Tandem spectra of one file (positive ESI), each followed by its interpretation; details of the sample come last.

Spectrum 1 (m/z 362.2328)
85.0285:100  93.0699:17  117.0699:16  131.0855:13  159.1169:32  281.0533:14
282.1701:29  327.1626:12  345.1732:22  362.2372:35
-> Ion formula C21H32NO4+; adduct and structure open. Eluted at 510 s.
Peak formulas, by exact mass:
282.1701 = C15H24NO4+ (C6H8 lost)
159.1169 = C12H15+
131.0855 = C10H11+
117.0699 = C9H9+
93.0699 = C7H9+
85.0285 = C4H5O2+

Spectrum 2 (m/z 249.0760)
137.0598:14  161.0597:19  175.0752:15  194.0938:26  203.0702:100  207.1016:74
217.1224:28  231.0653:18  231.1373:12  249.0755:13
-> Ion formula C13H13O5+; adduct and structure open. Eluted at 454 s.
Peak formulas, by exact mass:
249.0755 = C13H13O5+ precursor
231.0653 = C13H11O4+ (H2O lost)
203.0702 = C12H11O3+ (CH2O2 lost)
175.0752 = C11H11O2+ (C2H2O3 lost)
161.0597 = C10H9O2+ (C3H4O3 lost)
137.0598 = C8H9O2+ (C5H4O3 lost)

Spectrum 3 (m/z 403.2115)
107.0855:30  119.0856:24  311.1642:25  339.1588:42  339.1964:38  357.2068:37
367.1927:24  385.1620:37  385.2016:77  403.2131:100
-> Ion formula C23H31O6+; adduct and structure open. Eluted at 470 s.
Peak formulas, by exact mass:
403.2131 = C23H31O6+ precursor
385.2016 = C23H29O5+ (H2O lost)
357.2068 = C22H29O4+ (CH2O2 lost)
339.1964 = C22H27O3+ (CH2O2 + H2O lost)
339.1588 = C21H23O4+ (C2H8O2 lost)
311.1642 = C20H23O3+ (C3H8O3 lost)
119.0856 = C9H11+
107.0855 = C8H11+

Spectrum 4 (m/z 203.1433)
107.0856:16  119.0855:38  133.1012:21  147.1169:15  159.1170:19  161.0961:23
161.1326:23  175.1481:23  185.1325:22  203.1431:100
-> Ion formula C14H19O+; adduct and structure open. Eluted at 474 s.
Peak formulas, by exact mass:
203.1431 = C14H19O+ precursor
185.1325 = C14H17+ (H2O lost)
175.1481 = C13H19+ (CO lost)
161.1326 = C12H17+ (C2H2O lost)
161.0961 = C11H13O+ (C3H6 lost)
159.1170 = C12H15+ (C2H4O lost)
147.1169 = C11H15+ (C3H4O lost)
133.1012 = C10H13+ (C4H6O lost)
119.0855 = C9H11+ (C5H8O lost)
107.0856 = C8H11+ (C6H8O lost)

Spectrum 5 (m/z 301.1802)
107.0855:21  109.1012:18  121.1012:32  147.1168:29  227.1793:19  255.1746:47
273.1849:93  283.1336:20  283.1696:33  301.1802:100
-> Ion formula C19H25O3+; adduct and structure open. Eluted at 484 s.
Peak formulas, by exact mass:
301.1802 = C19H25O3+ precursor
283.1696 = C19H23O2+ (H2O lost)
273.1849 = C18H25O2+ (CO lost)
255.1746 = C18H23O+ (CH2O2 lost)
227.1793 = C17H23+ (C2H2O3 lost)
147.1168 = C11H15+ (C8H10O3 lost)
121.1012 = C9H13+ (C10H12O3 lost)
109.1012 = C8H13+ (C11H12O3 lost)
107.0855 = C8H11+ (C11H14O3 lost)

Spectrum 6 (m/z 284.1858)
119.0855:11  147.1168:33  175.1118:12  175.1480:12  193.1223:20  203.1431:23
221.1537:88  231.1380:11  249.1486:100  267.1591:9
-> Ion formula C15H26NO4+; adduct and structure open. Eluted at 508 s.
Peak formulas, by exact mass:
267.1591 = C15H23O4+ (NH3 lost)
249.1486 = C15H21O3+ (H2O + NH3 lost)
231.1380 = C15H19O2+ (2 H2O + NH3 lost)
221.1537 = C14H21O2+ (CH5NO2 lost)
203.1431 = C14H19O+ (CH7NO3 lost)
193.1223 = C12H17O2+ (C3H9NO2 lost)
175.1480 = C13H19+ (C2H7NO4 lost)
175.1118 = C12H15O+ (C3H11NO3 lost)
147.1168 = C11H15+ (C4H11NO4 lost)
119.0855 = C9H11+ (C6H15NO4 lost)

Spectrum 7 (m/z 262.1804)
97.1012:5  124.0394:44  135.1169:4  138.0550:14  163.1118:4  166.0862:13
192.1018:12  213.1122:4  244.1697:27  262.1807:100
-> Level 4: C16H24NO2+. Eluted at 496 s.
Peak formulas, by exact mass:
262.1807 = C16H24NO2+ precursor
244.1697 = C16H22NO+ (H2O lost)
192.1018 = C11H14NO2+ (C5H10 lost)
166.0862 = C9H12NO2+ (C7H12 lost)
163.1118 = C11H15O+ (C5H9NO lost)
138.0550 = C7H8NO2+ (C9H16 lost)
135.1169 = C10H15+ (C6H9NO2 lost)
124.0394 = C6H6NO2+ (C10H18 lost)
97.1012 = C7H13+ (C9H11NO2 lost)

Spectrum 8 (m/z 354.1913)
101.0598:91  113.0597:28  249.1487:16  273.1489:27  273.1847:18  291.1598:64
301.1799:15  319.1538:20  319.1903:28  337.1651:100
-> Ion formula C18H28NO6+; adduct and structure open. Eluted at 490 s.
Peak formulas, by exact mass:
337.1651 = C18H25O6+ (NH3 lost)
319.1538 = C18H23O5+ (H2O + NH3 lost)
291.1598 = C17H23O4+ (CH5NO2 lost)
273.1489 = C17H21O3+ (CH7NO3 lost)
249.1487 = C15H21O3+ (C3H7NO3 lost)
113.0597 = C6H9O2+
101.0598 = C5H9O2+

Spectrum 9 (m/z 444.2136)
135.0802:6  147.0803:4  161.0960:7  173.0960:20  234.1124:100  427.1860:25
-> Ion formula C23H30N3O6+; adduct and structure open. Class: Benzene and substituted derivatives. Eluted at 487 s.
Peak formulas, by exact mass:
427.1860 = C23H27N2O6+ (NH3 lost)
234.1124 = C13H16NO3+
173.0960 = C12H13O+
161.0960 = C11H13O+
147.0803 = C10H11O+
135.0802 = C9H11O+

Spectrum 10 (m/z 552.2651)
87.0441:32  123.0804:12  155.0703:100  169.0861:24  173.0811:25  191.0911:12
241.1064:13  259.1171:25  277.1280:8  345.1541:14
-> C24H42NO13+; most likely C24H38O13 as [M+NH4]+. No structure assigned. Eluted at 487 s.
Candidates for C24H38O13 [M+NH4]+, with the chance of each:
CC(O)CC(=O)OC(C)CC(=O)OC(C)CC(=O)OC(C)CC(=O)OC(C)CC(=O)OC(C)CC(=O)O, p=50%
other, p=50%
Peak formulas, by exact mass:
345.1541 = C16H25O8+
277.1280 = C12H21O7+
259.1171 = C12H19O6+
241.1064 = C12H17O5+
191.0911 = C8H15O5+
173.0811 = C8H13O4+
169.0861 = C9H13O3+
155.0703 = C8H11O3+
123.0804 = C8H11O+
87.0441 = C4H7O2+

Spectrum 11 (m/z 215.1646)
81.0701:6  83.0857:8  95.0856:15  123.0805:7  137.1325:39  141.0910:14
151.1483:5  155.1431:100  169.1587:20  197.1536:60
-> C12H23O3+; most likely C12H22O3 as [M+H]+. No structure assigned. Eluted at 474 s.
Peak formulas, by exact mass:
197.1536 = C12H21O2+ (H2O lost)
169.1587 = C11H21O+ (CH2O2 lost)
155.1431 = C10H19O+ (C2H4O2 lost)
151.1483 = C11H19+ (CH2O2 + H2O lost)
141.0910 = C8H13O2+ (C4H10O lost)
137.1325 = C10H17+ (C2H6O3 lost)
95.0856 = C7H11+ (C5H12O3 lost)
83.0857 = C6H11+ (C6H12O3 lost)
81.0701 = C6H9+ (C6H14O3 lost)

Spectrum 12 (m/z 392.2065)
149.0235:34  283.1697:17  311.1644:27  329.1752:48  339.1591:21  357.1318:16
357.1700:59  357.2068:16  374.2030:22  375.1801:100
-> C21H30NO6+; most likely C21H26O6 as [M+NH4]+. No structure assigned. Eluted at 461 s.
Peak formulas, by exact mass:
375.1801 = C21H27O6+ (NH3 lost)
357.1700 = C21H25O5+ (H2O + NH3 lost)
339.1591 = C21H23O4+ (2 H2O + NH3 lost)
329.1752 = C20H25O4+ (CH5NO2 lost)
311.1644 = C20H23O3+ (CH7NO3 lost)
283.1697 = C19H23O2+ (C2H7NO4 lost)
149.0235 = C8H5O3+

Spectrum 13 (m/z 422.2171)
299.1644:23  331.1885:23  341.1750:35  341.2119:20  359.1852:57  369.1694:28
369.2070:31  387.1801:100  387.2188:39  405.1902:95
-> C22H32NO7+; most likely C22H28O7 as [M+NH4]+. No structure assigned. Eluted at 468 s.
Peak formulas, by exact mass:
405.1902 = C22H29O7+ (NH3 lost)
387.1801 = C22H27O6+ (H2O + NH3 lost)
369.1694 = C22H25O5+ (2 H2O + NH3 lost)
359.1852 = C21H27O5+ (CH5NO2 lost)
341.1750 = C21H25O4+ (CH7NO3 lost)
299.1644 = C19H23O3+ (C3H9NO4 lost)

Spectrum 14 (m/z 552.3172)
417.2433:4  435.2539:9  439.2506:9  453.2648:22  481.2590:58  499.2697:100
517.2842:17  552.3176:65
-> C29H46NO9+; most likely C29H42O9 as [M+NH4]+. No structure assigned. Eluted at 482 s.
Peak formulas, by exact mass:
552.3176 = C29H46NO9+ precursor
499.2697 = C29H39O7+ (2 H2O + NH3 lost)
481.2590 = C29H37O6+ (H9NO3 lost)
453.2648 = C28H37O5+ (CH9NO4 lost)
435.2539 = C28H35O4+ (CH11NO5 lost)
417.2433 = C28H33O3+ (CH13NO6 lost)

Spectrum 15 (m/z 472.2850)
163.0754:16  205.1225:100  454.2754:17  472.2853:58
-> Ion formula C31H38NO3+; adduct and structure open. Eluted at 462 s.
Peak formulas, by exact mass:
472.2853 = C31H38NO3+ precursor
205.1225 = C13H17O2+
163.0754 = C10H11O2+

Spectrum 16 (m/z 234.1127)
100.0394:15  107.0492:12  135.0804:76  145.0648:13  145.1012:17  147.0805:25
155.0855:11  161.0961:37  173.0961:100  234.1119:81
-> Level 3: related to the [M+H]+ ion of Metaxalone, Cc1cc(C)cc(OCC2CNC(=O)O2)c1, with +C (+12.0000 Da). Formula C13H15NO3, [M+H]+. The link is tentative. Eluted at 491 s.
Peak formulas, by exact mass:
234.1119 = C13H16NO3+ precursor
173.0961 = C12H13O+ (CH3NO2 lost)
161.0961 = C11H13O+ (C2H3NO2 lost)
155.0855 = C12H11+ (CH5NO3 lost)
147.0805 = C10H11O+ (C3H5NO2 lost)
145.1012 = C11H13+ (C2H3NO3 lost)
145.0648 = C10H9O+ (C3H7NO2 lost)
135.0804 = C9H11O+ (C4H5NO2 lost)
107.0492 = C7H7O+ (C6H9NO2 lost)
100.0394 = C4H6NO2+ (C9H10O lost)

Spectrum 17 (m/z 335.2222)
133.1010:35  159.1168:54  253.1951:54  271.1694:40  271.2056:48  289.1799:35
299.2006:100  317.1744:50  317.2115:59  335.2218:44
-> Ion formula C20H31O4+; adduct and structure open. Eluted at 498 s.
Peak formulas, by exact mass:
335.2218 = C20H31O4+ precursor
317.2115 = C20H29O3+ (H2O lost)
299.2006 = C20H27O2+ (2 H2O lost)
289.1799 = C18H25O3+ (C2H6O lost)
271.2056 = C19H27O+ (CH2O2 + H2O lost)
271.1694 = C18H23O2+ (C2H8O2 lost)
253.1951 = C19H25+ (CH6O4 lost)
159.1168 = C12H15+ (C8H16O4 lost)
133.1010 = C10H13+

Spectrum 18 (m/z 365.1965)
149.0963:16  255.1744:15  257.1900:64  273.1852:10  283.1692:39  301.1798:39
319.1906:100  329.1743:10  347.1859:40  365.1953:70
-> C20H29O6+; most likely C20H28O6 as [M+H]+. No structure assigned. Eluted at 456 s.
Peak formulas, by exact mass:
365.1953 = C20H29O6+ precursor
347.1859 = C20H27O5+ (H2O lost)
329.1743 = C20H25O4+ (2 H2O lost)
319.1906 = C19H27O4+ (CH2O2 lost)
301.1798 = C19H25O3+ (CH2O2 + H2O lost)
283.1692 = C19H23O2+ (CH6O4 lost)
273.1852 = C18H25O2+ (C2H4O4 lost)
257.1900 = C18H25O+ (C2H4O5 lost)
255.1744 = C18H23O+ (C2H6O5 lost)
149.0963 = C10H13O+

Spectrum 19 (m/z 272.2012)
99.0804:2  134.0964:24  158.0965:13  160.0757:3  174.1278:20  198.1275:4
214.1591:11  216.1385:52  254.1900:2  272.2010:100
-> C18H26NO+; most likely C18H25NO as [M+H]+. No structure assigned. Eluted at 474 s.
Peak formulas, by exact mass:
272.2010 = C18H26NO+ precursor
254.1900 = C18H24N+ (H2O lost)
216.1385 = C14H18NO+ (C4H8 lost)
214.1591 = C15H20N+ (C3H6O lost)
198.1275 = C14H16N+ (C4H10O lost)
174.1278 = C12H16N+ (C6H10O lost)
160.0757 = C10H10NO+ (C8H16 lost)
158.0965 = C11H12N+ (C7H14O lost)
134.0964 = C9H12N+ (C9H14O lost)
99.0804 = C6H11O+ (C12H15N lost)

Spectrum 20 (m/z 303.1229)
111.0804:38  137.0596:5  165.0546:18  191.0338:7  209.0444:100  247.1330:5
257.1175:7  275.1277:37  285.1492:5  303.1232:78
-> Ion formula C17H19O5+; adduct and structure open. Eluted at 509 s.
Peak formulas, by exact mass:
303.1232 = C17H19O5+ precursor
275.1277 = C16H19O4+ (CO lost)
257.1175 = C16H17O3+ (CH2O2 lost)
247.1330 = C15H19O3+ (C2O2 lost)
209.0444 = C10H9O5+ (C7H10 lost)
191.0338 = C10H7O4+ (C7H12O lost)
165.0546 = C9H9O3+ (C8H10O2 lost)
137.0596 = C8H9O2+ (C9H10O3 lost)
111.0804 = C7H11O+ (C10H8O4 lost)

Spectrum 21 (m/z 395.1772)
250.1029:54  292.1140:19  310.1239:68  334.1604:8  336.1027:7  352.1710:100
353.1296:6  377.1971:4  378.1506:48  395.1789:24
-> C23H24FN2O3+; most likely C23H23FN2O3 as [M+H]+. No structure assigned. Eluted at 496 s.
Peak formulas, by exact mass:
395.1789 = C23H24FN2O3+ precursor
378.1506 = C23H21FNO3+ (NH3 lost)
353.1296 = C20H18FN2O3+ (C3H6 lost)
352.1710 = C22H23FNO2+ (HNCO lost)
336.1027 = C20H15FNO3+ (C3H9N lost)
334.1604 = C22H21FNO+ (CH3NO2 lost)
310.1239 = C19H17FNO2+ (C4H7NO lost)
292.1140 = C19H15FNO+ (C4H9NO2 lost)
250.1029 = C17H13FN+ (C6H11NO3 lost)

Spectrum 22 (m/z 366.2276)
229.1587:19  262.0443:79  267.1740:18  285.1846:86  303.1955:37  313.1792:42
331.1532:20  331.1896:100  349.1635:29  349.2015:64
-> C20H32NO5+; most likely C20H28O5 as [M+NH4]+. No structure assigned. Eluted at 499 s.
Peak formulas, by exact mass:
349.2015 = C20H29O5+ (NH3 lost)
331.1896 = C20H27O4+ (H2O + NH3 lost)
313.1792 = C20H25O3+ (2 H2O + NH3 lost)
303.1955 = C19H27O3+ (CH5NO2 lost)
285.1846 = C19H25O2+ (CH7NO3 lost)
267.1740 = C19H23O+ (CH9NO4 lost)
229.1587 = C16H21O+ (C4H11NO4 lost)

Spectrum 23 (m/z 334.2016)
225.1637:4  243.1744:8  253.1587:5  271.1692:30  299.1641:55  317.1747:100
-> Level 3: related to the [M+NH4]+ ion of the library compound, CC1=CC(=O)CC2C1CCC(C)C21COC(c2ccoc2)C1=O, with +H2 (+2.0157 Da). Formula C19H24O4, [M+NH4]+. Reads as two more hydrogens (a reduced form). The formula is firmer than the structure. Eluted at 459 s.
Peak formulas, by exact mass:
317.1747 = C19H25O4+ (NH3 lost)
299.1641 = C19H23O3+ (H2O + NH3 lost)
271.1692 = C18H23O2+ (CH5NO2 lost)
253.1587 = C18H21O+ (CH7NO3 lost)
243.1744 = C17H23O+ (C2H5NO3 lost)

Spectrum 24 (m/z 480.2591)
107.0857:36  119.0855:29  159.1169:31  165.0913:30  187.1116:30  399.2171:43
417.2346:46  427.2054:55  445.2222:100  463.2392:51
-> Ion formula C25H38NO8+; adduct and structure open. Eluted at 506 s.
Peak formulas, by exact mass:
445.2222 = C25H33O7+ (H2O + NH3 lost)
417.2346 = C20H35NO8+•
399.2171 = C24H31O5+ (CH7NO3 lost)
187.1116 = C13H15O+
165.0913 = C10H13O2+
159.1169 = C12H15+
119.0855 = C9H11+
107.0857 = C8H11+

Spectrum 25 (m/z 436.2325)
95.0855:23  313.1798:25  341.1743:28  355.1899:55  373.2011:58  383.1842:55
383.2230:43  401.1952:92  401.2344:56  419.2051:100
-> C23H34NO7+; most likely C23H30O7 as [M+NH4]+. No structure assigned. Eluted at 502 s.
Peak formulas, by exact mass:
419.2051 = C23H31O7+ (NH3 lost)
401.1952 = C23H29O6+ (H2O + NH3 lost)
383.1842 = C23H27O5+ (2 H2O + NH3 lost)
373.2011 = C22H29O5+ (CH5NO2 lost)
355.1899 = C22H27O4+ (CH7NO3 lost)
341.1743 = C21H25O4+ (C2H9NO3 lost)
313.1798 = C20H25O3+ (C3H9NO4 lost)
95.0855 = C7H11+

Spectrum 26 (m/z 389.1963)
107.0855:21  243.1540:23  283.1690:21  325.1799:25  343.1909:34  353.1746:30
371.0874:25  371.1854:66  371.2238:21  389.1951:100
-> Ion formula C22H29O6+; adduct and structure open. Eluted at 478 s.
Peak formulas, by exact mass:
389.1951 = C22H29O6+ precursor
371.1854 = C22H27O5+ (H2O lost)
353.1746 = C22H25O4+ (2 H2O lost)
343.1909 = C21H27O4+ (CH2O2 lost)
325.1799 = C21H25O3+ (CH2O2 + H2O lost)
283.1690 = C19H23O2+ (C3H6O4 lost)
107.0855 = C8H11+

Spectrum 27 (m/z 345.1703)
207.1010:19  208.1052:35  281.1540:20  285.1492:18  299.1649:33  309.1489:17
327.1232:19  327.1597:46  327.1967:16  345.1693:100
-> Ion formula C20H25O5+; adduct and structure open. Eluted at 476 s.
Peak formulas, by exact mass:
345.1693 = C20H25O5+ precursor
327.1597 = C20H23O4+ (H2O lost)
309.1489 = C20H21O3+ (2 H2O lost)
299.1649 = C19H23O3+ (CH2O2 lost)
285.1492 = C18H21O3+ (C2H4O2 lost)
281.1540 = C19H21O2+ (CH2O2 + H2O lost)
207.1010 = C12H15O3+ (C8H10O2 lost)

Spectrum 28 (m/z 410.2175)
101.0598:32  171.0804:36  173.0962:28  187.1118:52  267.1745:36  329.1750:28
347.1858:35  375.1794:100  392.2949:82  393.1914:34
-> Ion formula C21H32NO7+; adduct and structure open. Eluted at 479 s.
Peak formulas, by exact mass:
393.1914 = C21H29O7+ (NH3 lost)
375.1794 = C21H27O6+ (H2O + NH3 lost)
347.1858 = C20H27O5+ (CH5NO2 lost)
329.1750 = C20H25O4+ (CH7NO3 lost)
267.1745 = C19H23O+ (C2H9NO6 lost)
187.1118 = C13H15O+
173.0962 = C12H13O+
171.0804 = C12H11O+
101.0598 = C5H9O2+

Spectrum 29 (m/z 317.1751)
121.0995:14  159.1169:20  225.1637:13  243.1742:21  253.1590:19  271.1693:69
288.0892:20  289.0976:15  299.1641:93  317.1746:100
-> Ion formula C19H25O4+; adduct and structure open. Co-elutes with scan 23, which gives this ion as a fragment: possibly formed in the source. Eluted at 459 s.
Peak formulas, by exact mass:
317.1746 = C19H25O4+ precursor
299.1641 = C19H23O3+ (H2O lost)
271.1693 = C18H23O2+ (CH2O2 lost)
253.1590 = C18H21O+ (CH2O2 + H2O lost)
243.1742 = C17H23O+ (C2H2O3 lost)
225.1637 = C17H21+ (C2H4O4 lost)
159.1169 = C12H15+ (C7H10O4 lost)

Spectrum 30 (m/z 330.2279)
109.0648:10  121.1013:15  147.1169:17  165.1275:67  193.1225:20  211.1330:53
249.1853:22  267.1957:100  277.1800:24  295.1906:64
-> C17H32NO5+; most likely C17H28O5 as [M+NH4]+. No structure assigned. Eluted at 482 s.
Peak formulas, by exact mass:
295.1906 = C17H27O4+ (H2O + NH3 lost)
277.1800 = C17H25O3+ (2 H2O + NH3 lost)
267.1957 = C16H27O3+ (CH5NO2 lost)
249.1853 = C16H25O2+ (CH7NO3 lost)
211.1330 = C12H19O3+ (C5H13NO2 lost)
165.1275 = C11H17O+ (C6H15NO4 lost)
147.1169 = C11H15+ (C6H17NO5 lost)
121.1013 = C9H13+
109.0648 = C7H9O+

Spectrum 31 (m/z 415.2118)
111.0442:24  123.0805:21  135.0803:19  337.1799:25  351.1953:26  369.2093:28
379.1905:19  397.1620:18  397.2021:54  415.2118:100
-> Ion formula C24H31O6+; adduct and structure open. Eluted at 488 s.
Peak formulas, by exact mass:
415.2118 = C24H31O6+ precursor
397.2021 = C24H29O5+ (H2O lost)
379.1905 = C24H27O4+ (2 H2O lost)
351.1953 = C23H27O3+ (CH2O2 + H2O lost)
337.1799 = C22H25O3+ (C2H6O3 lost)
135.0803 = C9H11O+
123.0805 = C8H11O+
111.0442 = C6H7O2+

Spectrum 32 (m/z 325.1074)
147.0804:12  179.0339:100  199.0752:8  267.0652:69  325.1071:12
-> Ion formula C19H17O5+; adduct and structure open. Eluted at 464 s.
Peak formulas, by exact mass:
325.1071 = C19H17O5+ precursor
267.0652 = C16H11O4+ (C3H6O lost)
199.0752 = C13H11O2+ (C6H6O3 lost)
179.0339 = C9H7O4+ (C10H10O lost)
147.0804 = C10H11O+ (C9H6O4 lost)

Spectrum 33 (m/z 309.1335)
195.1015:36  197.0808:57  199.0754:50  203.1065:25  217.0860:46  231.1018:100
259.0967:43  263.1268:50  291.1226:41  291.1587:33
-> C16H21O6+; most likely C16H20O6 as [M+H]+. No structure assigned. Eluted at 468 s.
Candidates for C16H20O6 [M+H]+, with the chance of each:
COC1=C(OC)C(=O)C(CC=C(C)CCC(=O)O)=C(C)C1=O, p=10%
COC1=C(OC)C(=O)C(CCC2(C)CCC(=O)O2)=C(C)C1=O, p=7%
COCC12C(=O)C(OC)=CC(=O)C1CC=C(C)C2CC(=O)O, p=5%
other, p=78%
Peak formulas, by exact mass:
291.1226 = C16H19O5+ (H2O lost)
263.1268 = C15H19O4+ (CH2O2 lost)
259.0967 = C15H15O4+ (CH6O2 lost)
231.1018 = C14H15O3+ (C2H6O3 lost)
217.0860 = C13H13O3+ (C3H8O3 lost)
203.1065 = C13H15O2+ (C3H6O4 lost)
199.0754 = C13H11O2+ (C3H10O4 lost)
197.0808 = C10H13O4+ (C6H8O2 lost)
195.1015 = C11H15O3+ (C5H6O3 lost)

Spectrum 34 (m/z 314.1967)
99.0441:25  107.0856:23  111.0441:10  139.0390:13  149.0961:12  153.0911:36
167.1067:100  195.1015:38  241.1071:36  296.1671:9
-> Ion formula C16H28NO5+; adduct and structure open. Eluted at 476 s.
Peak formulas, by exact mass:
241.1071 = C12H17O5+ (C4H11N lost)
195.1015 = C11H15O3+ (C5H13NO2 lost)
167.1067 = C10H15O2+ (C6H13NO3 lost)
153.0911 = C9H13O2+ (C7H15NO3 lost)
149.0961 = C10H13O+ (C6H15NO4 lost)
139.0390 = C7H7O3+ (C9H21NO2 lost)
111.0441 = C6H7O2+
107.0856 = C8H11+
99.0441 = C5H7O2+

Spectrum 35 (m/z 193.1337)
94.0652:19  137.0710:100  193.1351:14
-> C11H17N2O+; most likely C11H16N2O as [M+H]+. No structure assigned. Eluted at 456 s.
Peak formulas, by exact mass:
193.1351 = C11H17N2O+ precursor
137.0710 = C7H9N2O+ (C4H8 lost)
94.0652 = C6H8N+ (C5H9NO lost)

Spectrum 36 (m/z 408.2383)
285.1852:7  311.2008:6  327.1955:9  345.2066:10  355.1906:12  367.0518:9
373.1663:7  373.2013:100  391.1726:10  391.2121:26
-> C22H34NO6+; most likely C22H30O6 as [M+NH4]+. No structure assigned. Eluted at 508 s.
Peak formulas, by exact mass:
391.2121 = C22H31O6+ (NH3 lost)
373.2013 = C22H29O5+ (H2O + NH3 lost)
355.1906 = C22H27O4+ (2 H2O + NH3 lost)
345.2066 = C21H29O4+ (CH5NO2 lost)
327.1955 = C21H27O3+ (CH7NO3 lost)
311.2008 = C21H27O2+ (CH7NO4 lost)
285.1852 = C19H25O2+ (C3H9NO4 lost)

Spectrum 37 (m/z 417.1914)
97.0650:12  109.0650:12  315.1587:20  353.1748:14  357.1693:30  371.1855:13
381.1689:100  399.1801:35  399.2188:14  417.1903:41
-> Ion formula C23H29O7+; adduct and structure open. Eluted at 463 s.
Peak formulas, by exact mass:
417.1903 = C23H29O7+ precursor
399.1801 = C23H27O6+ (H2O lost)
381.1689 = C23H25O5+ (2 H2O lost)
371.1855 = C22H27O5+ (CH2O2 lost)
357.1693 = C21H25O5+ (C2H4O2 lost)
353.1748 = C22H25O4+ (CH2O2 + H2O lost)
315.1587 = C19H23O4+ (C4H6O3 lost)
109.0650 = C7H9O+
97.0650 = C6H9O+

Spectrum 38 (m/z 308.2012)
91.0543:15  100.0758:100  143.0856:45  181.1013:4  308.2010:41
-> Ion formula C21H26NO+; adduct and structure open. Eluted at 454 s.
Candidates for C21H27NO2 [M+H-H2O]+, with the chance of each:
CCC(=O)N(C)CC(C)C(O)(Cc1ccccc1)c1ccccc1, p=4%
3-methyl-4-morpholin-4-yl-1,2-diphenylbutan-2-ol, CC(CN1CCOCC1)C(O)(Cc1ccccc1)c1ccccc1, p=3%
Norpropoxyphene, CCC(=O)OC(Cc1ccccc1)(c1ccccc1)C(C)CNC, p=3%
other, p=90%
Peak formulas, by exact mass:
308.2010 = C21H26NO+ precursor
181.1013 = C14H13+ (C7H13NO lost)
143.0856 = C11H11+ (C10H15NO lost)
100.0758 = C5H10NO+
91.0543 = C7H7+

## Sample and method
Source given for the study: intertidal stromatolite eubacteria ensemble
Acquired on: Q Exactive
Site: S1
Extract: methanol (100%)
Method: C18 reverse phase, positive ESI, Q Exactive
Setting: stromatolite barrage pool
Material: pool water (dissolved organic matter)
Study: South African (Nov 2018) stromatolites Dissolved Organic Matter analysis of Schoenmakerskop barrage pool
